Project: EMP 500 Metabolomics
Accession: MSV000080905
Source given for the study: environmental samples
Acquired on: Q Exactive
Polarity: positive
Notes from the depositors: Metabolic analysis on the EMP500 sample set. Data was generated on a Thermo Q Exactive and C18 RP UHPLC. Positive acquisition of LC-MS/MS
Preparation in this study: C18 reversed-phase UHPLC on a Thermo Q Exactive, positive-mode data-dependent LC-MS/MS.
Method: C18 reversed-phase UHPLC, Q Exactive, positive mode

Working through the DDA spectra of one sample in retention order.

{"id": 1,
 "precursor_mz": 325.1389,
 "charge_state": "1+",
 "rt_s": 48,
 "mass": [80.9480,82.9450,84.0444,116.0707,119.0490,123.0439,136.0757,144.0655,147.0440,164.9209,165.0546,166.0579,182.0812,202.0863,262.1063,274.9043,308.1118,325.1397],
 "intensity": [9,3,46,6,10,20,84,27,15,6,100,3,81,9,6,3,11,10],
 "assignment": ["","","C4H6NO+","","C8H7O+","C7H7O2+","C8H10NO+","C6H10NO3+","C9H7O2+","","C9H9O3+","","C9H12NO3+","C12H12NO2+","","","","precursor"]}
Result: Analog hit: Glutamyltyrosine | NC(CCC(=O)NC(Cc1ccc(O)cc1)C(=O)O)C(=O)O | [M+H]+ | delta +14.0157 | +CH2. That gives C15H20N2O6 ([M+H]+). Probably one more CH2 (methylated form or homolog); the site is not known. The link is tentative.

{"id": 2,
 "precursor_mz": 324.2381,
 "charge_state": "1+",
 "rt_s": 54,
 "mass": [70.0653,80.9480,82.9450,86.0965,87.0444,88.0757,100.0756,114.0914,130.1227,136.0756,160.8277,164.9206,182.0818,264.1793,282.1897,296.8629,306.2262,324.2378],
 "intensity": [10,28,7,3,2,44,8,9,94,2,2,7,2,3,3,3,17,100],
 "assignment": ["C4H8N+","","","","","C4H10NO+","C5H10NO+","C6H12NO+","C7H16NO+","","","","","","","","","precursor"]}
Result: Likely formula C15H33NO6 ([M+H]+, ion C15H34NO6+).
Structure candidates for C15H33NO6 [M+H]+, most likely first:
CC(C)N(CCO)CCOCCOCCOCCOCCO (in silico), p=0.15
not listed, p=0.85

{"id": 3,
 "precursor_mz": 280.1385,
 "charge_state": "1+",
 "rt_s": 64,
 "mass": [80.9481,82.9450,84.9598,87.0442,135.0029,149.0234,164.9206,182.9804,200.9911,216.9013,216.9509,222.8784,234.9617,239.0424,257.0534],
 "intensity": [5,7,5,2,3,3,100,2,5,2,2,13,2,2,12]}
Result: No confident match or formula.
